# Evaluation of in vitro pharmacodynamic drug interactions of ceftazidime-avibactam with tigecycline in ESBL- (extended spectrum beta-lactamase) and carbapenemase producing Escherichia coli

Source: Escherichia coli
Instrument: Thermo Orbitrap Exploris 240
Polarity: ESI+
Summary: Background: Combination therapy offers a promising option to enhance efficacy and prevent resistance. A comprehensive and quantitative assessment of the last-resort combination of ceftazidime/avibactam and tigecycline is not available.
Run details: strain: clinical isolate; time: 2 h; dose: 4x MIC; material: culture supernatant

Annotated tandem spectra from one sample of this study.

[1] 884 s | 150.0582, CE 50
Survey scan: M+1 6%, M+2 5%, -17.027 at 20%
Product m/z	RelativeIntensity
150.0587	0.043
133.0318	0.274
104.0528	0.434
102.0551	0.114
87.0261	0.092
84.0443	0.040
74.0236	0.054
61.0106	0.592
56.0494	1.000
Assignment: Putatively Methionine (C5H11NO2S, [M+H]+): CSCCC(N)C(=O)O.
Assigned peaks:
150.0587 C5H12NO2S+ precursor
133.0318 C5H9O2S+
104.0528 C4H10NS+
102.0551 C4H8NO2+
87.0261 C4H7S+
84.0443 C4H6NO+
74.0236 C2H4NO2+
61.0106 C2H5S+
56.0494 C3H6N+

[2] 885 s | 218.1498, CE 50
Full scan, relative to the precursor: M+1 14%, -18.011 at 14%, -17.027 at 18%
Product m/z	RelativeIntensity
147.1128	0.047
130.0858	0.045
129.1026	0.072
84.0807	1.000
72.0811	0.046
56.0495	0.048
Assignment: The ion is C9H20N3O3+. Likely class: Carboxylic acids and derivatives.
Assigned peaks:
147.1128 C6H15N2O2+
130.0858 C6H12NO2+
129.1026 C6H13N2O+
84.0807 C5H10N+
72.0811 C4H10N+
56.0495 C3H6N+

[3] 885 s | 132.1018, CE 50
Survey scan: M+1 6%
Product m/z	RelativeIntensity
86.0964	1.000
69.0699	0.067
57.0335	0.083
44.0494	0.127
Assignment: Tentative: Leucine (C6H13NO2, [M+H]+), CC(C)CC(N)C(=O)O, or a close isomer. Alternative with the same formula: Norleucine (CCCCC(N)C(=O)O).
Assigned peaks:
86.0964 C5H12N+
69.0699 C5H9+
44.0494 C2H6N+

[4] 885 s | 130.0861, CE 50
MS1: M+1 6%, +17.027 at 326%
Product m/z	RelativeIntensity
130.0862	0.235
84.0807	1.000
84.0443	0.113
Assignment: The ion is C6H12NO2+. Possibly formed in the source.
Assigned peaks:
130.0862 C6H12NO2+ precursor
84.0807 C5H10N+
84.0443 C4H6NO+

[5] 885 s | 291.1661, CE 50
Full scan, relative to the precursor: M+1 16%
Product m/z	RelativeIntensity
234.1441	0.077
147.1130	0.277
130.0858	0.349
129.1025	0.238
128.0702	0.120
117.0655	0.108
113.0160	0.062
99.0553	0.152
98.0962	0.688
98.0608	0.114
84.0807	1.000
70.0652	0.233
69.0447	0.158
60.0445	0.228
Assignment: C11H23N4O5+; most likely C11H22N4O5 as [M+H]+. No structure assigned.
Candidates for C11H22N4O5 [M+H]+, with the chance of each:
glycylseryllysine, NCCCCC(NC(=O)C(CO)NC(=O)CN)C(=O)O, p=0.48
none of these, p=0.52
Assigned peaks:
234.1441 C9H20N3O4+
147.1130 C6H15N2O2+
130.0858 C6H12NO2+
129.1025 C6H13N2O+
128.0702 C6H10NO2+
117.0655 C4H9N2O2+
99.0553 C4H7N2O+
98.0962 C6H12N+
98.0608 C5H8NO+
84.0807 C5H10N+
70.0652 C4H8N+
69.0447 C3H5N2+
60.0445 C2H6NO+

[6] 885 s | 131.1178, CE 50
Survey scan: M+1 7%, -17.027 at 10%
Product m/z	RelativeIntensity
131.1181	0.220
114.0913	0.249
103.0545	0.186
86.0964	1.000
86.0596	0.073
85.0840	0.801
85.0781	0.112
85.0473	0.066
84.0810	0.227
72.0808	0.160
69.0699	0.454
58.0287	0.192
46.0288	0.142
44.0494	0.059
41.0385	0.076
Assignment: C6H15N2O+; most likely C6H14N2O as [M+H]+. No structure assigned.
Candidates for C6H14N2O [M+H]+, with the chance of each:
N-(5-aminopentyl)formamide, NCCCCCNC=O, p=0.45
none of these, p=0.55
Assigned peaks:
131.1181 C6H15N2O+ precursor
114.0913 C6H12NO+
86.0964 C5H12N+
86.0596 C4H8NO+
84.0810 C5H10N+
72.0808 C4H10N+
69.0699 C5H9+
58.0287 C2H4NO+
46.0288 CH4NO+
44.0494 C2H6N+
41.0385 C3H5+

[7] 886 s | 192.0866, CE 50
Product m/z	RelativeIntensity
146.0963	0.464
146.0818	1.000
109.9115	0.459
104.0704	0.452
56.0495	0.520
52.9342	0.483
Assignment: C7H14NO5+; most likely C7H13NO5 as [M+H]+. No structure assigned. Likely class: Carboxylic acids and derivatives.
Candidates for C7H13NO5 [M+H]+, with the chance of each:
CC(NC(C(=O)O)C(C)O)C(=O)O, p=0.21
CC(CO)NC(CC(=O)O)C(=O)O, p=0.08
CCC(NC(CO)C(=O)O)C(=O)O, p=0.07
CC(CC(=O)O)NC(CO)C(=O)O, p=0.04
none of these, p=0.60
Assigned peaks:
146.0818 C6H12NO3+
104.0704 C4H10NO2+
56.0495 C3H6N+

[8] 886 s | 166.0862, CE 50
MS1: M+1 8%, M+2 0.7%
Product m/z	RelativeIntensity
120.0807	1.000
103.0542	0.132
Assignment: [M+H]+ of Phenylalanine (C9H11NO2); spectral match. O=C(O)C(N)Cc1ccccc1.
Assigned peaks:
120.0807 C8H10N+
103.0542 C8H7+

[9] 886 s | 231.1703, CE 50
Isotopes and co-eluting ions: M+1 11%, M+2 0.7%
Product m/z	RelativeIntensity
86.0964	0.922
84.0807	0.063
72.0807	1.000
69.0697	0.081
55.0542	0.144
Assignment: Tentative: ValylIsoleucine (C11H22N2O3, [M+H]+), CCC(C)C(NC(=O)C(N)C(C)C)C(=O)O, or a close isomer.
Assigned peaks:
86.0964 C5H12N+
84.0807 C5H10N+
72.0807 C4H10N+
55.0542 C4H7+

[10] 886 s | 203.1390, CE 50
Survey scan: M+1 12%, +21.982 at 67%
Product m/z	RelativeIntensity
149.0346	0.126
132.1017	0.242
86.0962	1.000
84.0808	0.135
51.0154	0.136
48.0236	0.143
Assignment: C9H19N2O3+; most likely C9H18N2O3 as [M+H]+. No structure assigned.
Candidates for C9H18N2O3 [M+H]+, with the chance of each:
Ala-Leu, CC(C)CC(NC(=O)C(C)N)C(=O)O, p=0.38
Ala-Ile, CCC(C)C(NC(=O)C(C)N)C(=O)O, p=0.10
none of these, p=0.52
Assigned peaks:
132.1017 C6H14NO2+
86.0962 C5H12N+
84.0808 C5H10N+

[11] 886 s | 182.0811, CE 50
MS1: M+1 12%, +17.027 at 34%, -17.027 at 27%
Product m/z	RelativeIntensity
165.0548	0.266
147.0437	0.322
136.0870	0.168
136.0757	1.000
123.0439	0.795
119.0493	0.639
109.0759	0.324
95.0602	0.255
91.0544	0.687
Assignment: Putatively Tyrosine (C9H11NO3, [M+H]+): NC(Cc1ccc(O)cc1)C(=O)O.
Assigned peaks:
165.0548 C9H9O3+
147.0437 C9H7O2+
136.0757 C8H10NO+
123.0439 C7H7O2+
119.0493 C8H7O+
91.0544 C7H7+

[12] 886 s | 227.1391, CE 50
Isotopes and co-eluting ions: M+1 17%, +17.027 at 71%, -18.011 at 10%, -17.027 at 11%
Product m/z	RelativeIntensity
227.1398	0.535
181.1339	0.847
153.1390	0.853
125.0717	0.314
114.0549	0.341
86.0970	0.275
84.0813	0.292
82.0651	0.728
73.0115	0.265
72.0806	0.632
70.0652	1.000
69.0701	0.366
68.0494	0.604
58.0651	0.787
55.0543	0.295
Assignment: C11H19N2O3+; most likely C11H18N2O3 as [M+H]+. No structure assigned.
Candidates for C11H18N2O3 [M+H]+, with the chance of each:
cyclo(L-Leu-L-4-Hyp), CC(C)CC1NC(=O)C2CC(O)CN2C1=O, p=0.12
CC(C)CC1NC(=O)C2C(O)CCN2C1=O, p=0.10
CCC(C)C1NC(=O)C2C(O)CCN2C1=O, p=0.07
CCC(C)C1NC(=O)C2CCC(O)N2C1=O, p=0.04
Staphyloamide A, CCC(C)C1NC(=O)C2(O)CCCN2C1=O, p=0.04
none of these, p=0.63
Assigned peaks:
227.1398 C11H19N2O3+ precursor
181.1339 C10H17N2O+
153.1390 C9H17N2+
125.0717 C6H9N2O+
114.0549 C5H8NO2+
86.0970 C5H12N+
84.0813 C5H10N+
82.0651 C5H8N+
72.0806 C4H10N+
70.0652 C4H8N+
69.0701 C5H9+
68.0494 C4H6N+
58.0651 C3H8N+
55.0543 C4H7+
